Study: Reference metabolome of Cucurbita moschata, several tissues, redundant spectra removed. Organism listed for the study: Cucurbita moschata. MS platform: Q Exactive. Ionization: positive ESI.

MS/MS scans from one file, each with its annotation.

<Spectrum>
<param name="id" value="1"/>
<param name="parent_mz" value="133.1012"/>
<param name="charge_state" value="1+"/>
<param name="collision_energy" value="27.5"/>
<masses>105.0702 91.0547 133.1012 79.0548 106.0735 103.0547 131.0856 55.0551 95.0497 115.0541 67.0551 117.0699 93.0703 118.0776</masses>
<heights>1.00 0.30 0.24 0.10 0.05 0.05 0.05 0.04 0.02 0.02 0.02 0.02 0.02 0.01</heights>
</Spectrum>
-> The ion is C10H13+. (p = 1.00).
Fragment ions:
  133.1012 = precursor
  105.0702 = C8H9+ (loss of C2H4)
  103.0547 = C8H7+ (loss of C2H6)
  91.0547 = C7H7+ (loss of C3H6)
  79.0548 = C6H7+ (loss of C4H6)

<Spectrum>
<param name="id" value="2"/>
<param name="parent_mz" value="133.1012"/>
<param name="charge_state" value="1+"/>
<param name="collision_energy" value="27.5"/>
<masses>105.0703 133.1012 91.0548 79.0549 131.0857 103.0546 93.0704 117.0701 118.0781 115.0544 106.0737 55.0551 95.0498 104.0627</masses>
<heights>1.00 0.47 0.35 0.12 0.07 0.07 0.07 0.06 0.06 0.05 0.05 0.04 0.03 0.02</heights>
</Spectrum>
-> The ion is C10H13+. (p = 1.00).
Fragment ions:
  133.1012 = precursor
  117.0701 = C9H9+ (loss of CH4)
  105.0703 = C8H9+ (loss of C2H4)
  103.0546 = C8H7+ (loss of C2H6)
  93.0704 = C7H9+ (loss of C3H4)
  91.0548 = C7H7+ (loss of C3H6)
  79.0549 = C6H7+ (loss of C4H6)

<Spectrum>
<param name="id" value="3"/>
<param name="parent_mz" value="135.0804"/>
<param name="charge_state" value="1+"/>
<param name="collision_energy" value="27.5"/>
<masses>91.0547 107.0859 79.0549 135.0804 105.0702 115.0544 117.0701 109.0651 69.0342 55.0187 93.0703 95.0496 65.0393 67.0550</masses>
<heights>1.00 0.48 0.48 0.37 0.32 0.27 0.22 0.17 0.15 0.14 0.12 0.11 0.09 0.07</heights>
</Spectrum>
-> The ion is C9H11O+. (p = 1.00).
Fragment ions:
  135.0804 = precursor
  117.0701 = C9H9+ (loss of H2O)
  109.0651 = C7H9O+ (loss of C2H2)
  107.0859 = C8H11+ (loss of CO)
  105.0702 = C8H9+ (loss of CH2O)
  95.0496 = C6H7O+ (loss of C3H4)
  93.0703 = C7H9+ (loss of C2H2O)
  91.0547 = C7H7+ (loss of C2H4O)
  79.0549 = C6H7+ (loss of C3H4O)
  69.0342 = C4H5O+ (loss of C5H6)
  67.0550 = C5H7+ (loss of C4H4O)
  65.0393 = C5H5+ (loss of C4H6O)
  55.0187 = C3H3O+ (loss of C6H8)

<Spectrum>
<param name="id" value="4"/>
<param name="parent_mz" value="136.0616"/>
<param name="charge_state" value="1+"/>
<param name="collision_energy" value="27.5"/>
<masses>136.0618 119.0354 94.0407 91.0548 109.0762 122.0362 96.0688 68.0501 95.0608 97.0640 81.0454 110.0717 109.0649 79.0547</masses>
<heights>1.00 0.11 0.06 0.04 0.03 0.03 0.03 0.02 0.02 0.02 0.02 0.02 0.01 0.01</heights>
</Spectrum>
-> The ion is C5H6N5+. (p = 1.00).
Fragment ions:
  136.0618 = precursor
  119.0354 = C5H3N4+ (loss of NH3)
  94.0407 = C4H4N3+ (loss of CH2N2)
  81.0454 = C4H5N2+ (loss of CHN3)

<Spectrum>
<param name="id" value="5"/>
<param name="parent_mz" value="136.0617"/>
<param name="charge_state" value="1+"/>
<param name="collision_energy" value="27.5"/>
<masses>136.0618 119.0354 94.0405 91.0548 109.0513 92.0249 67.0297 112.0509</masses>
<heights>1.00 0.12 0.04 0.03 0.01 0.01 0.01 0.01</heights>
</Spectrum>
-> The ion is C5H6N5+. Likely class: Imidazopyrimidines. (p = 1.00).
Fragment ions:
  136.0618 = precursor
  119.0354 = C5H3N4+ (loss of NH3)
  109.0513 = C4H5N4+ (loss of HCN)
  94.0405 = C4H4N3+ (loss of CH2N2)
  92.0249 = C4H2N3+ (loss of CH4N2)
  67.0297 = C3H3N2+ (loss of C2H3N3)

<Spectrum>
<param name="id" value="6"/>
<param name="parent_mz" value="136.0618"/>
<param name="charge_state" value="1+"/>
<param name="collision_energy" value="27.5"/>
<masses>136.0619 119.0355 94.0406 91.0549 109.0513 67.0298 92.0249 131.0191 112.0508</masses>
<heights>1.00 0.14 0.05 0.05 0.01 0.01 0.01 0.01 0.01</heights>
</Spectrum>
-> The ion is C5H6N5+. Likely class: Imidazopyrimidines. (p = 1.00).
Fragment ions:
  136.0619 = precursor
  119.0355 = C5H3N4+ (loss of NH3)
  109.0513 = C4H5N4+ (loss of HCN)
  94.0406 = C4H4N3+ (loss of CH2N2)
  92.0249 = C4H2N3+ (loss of CH4N2)
  67.0298 = C3H3N2+ (loss of C2H3N3)

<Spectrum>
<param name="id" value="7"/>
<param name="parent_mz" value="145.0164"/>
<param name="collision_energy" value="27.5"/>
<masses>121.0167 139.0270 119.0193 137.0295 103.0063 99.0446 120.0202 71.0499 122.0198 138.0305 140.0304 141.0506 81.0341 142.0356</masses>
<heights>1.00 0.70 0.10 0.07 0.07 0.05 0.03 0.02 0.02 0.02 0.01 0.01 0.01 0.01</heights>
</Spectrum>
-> No annotation.

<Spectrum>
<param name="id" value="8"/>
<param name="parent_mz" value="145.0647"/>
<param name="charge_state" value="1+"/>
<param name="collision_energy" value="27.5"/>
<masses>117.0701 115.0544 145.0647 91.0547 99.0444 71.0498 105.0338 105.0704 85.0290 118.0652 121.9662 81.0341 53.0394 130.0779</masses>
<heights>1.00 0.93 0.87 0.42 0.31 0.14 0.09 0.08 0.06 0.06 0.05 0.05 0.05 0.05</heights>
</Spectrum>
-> The ion is C10H9O+. (p = 1.00).
Fragment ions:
  145.0647 = precursor
  117.0701 = C9H9+ (loss of CO)
  115.0544 = C9H7+ (loss of CH2O)
  105.0338 = C7H5O+ (loss of C3H4)
  91.0547 = C7H7+ (loss of C3H2O)
  81.0341 = C5H5O+ (loss of C5H4)
  53.0394 = C4H5+ (loss of C6H4O)

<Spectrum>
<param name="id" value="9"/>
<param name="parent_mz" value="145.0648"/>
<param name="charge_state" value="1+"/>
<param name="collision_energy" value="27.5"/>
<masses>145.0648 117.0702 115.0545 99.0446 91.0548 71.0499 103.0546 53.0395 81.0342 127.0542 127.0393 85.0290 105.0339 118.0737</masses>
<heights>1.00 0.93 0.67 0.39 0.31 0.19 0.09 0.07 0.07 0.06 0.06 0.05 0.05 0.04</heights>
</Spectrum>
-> The ion is C10H9O+. (p = 1.00).
Fragment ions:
  145.0648 = precursor
  127.0542 = C10H7+ (loss of H2O)
  117.0702 = C9H9+ (loss of CO)
  115.0545 = C9H7+ (loss of CH2O)
  105.0339 = C7H5O+ (loss of C3H4)
  103.0546 = C8H7+ (loss of C2H2O)
  91.0548 = C7H7+ (loss of C3H2O)
  81.0342 = C5H5O+ (loss of C5H4)
  53.0395 = C4H5+ (loss of C6H4O)

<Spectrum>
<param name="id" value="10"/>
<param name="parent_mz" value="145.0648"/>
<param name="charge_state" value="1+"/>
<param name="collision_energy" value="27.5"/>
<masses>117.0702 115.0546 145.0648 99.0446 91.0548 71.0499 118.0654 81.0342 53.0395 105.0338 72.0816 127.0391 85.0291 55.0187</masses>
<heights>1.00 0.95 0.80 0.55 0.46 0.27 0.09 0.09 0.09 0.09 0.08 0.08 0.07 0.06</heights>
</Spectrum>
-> The ion is C10H9O+. (p = 1.00).
Fragment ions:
  145.0648 = precursor
  117.0702 = C9H9+ (loss of CO)
  115.0546 = C9H7+ (loss of CH2O)
  105.0338 = C7H5O+ (loss of C3H4)
  91.0548 = C7H7+ (loss of C3H2O)
  81.0342 = C5H5O+ (loss of C5H4)
  55.0187 = C3H3O+ (loss of C7H6)
  53.0395 = C4H5+ (loss of C6H4O)

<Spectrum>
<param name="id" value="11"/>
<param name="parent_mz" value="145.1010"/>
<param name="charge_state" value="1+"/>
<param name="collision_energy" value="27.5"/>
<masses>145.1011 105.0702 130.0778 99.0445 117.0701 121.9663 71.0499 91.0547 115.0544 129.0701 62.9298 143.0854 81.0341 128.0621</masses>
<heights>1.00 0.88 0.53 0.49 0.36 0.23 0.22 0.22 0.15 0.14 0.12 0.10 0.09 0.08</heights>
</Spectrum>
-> The ion is C11H13+. (p = 0.99).
Fragment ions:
  145.1011 = precursor
  130.0778 = C10H10+•
  129.0701 = C10H9+ (loss of CH4)
  117.0701 = C9H9+ (loss of C2H4)
  115.0544 = C9H7+ (loss of C2H6)
  105.0702 = C8H9+ (loss of C3H4)
  91.0547 = C7H7+ (loss of C4H6)

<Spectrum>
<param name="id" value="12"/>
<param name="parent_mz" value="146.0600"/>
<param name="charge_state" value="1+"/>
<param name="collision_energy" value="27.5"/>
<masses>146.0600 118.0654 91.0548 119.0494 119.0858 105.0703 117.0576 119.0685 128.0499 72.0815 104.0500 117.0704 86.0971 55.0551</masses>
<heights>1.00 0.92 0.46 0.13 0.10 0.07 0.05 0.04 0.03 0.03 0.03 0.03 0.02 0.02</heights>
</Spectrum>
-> The ion is C9H8NO+. (p = 1.00).
Fragment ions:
  146.0600 = precursor
  119.0494 = C8H7O+ (loss of HCN)
  118.0654 = C8H8N+ (loss of CO)
  91.0548 = C7H7+ (loss of C2HNO)
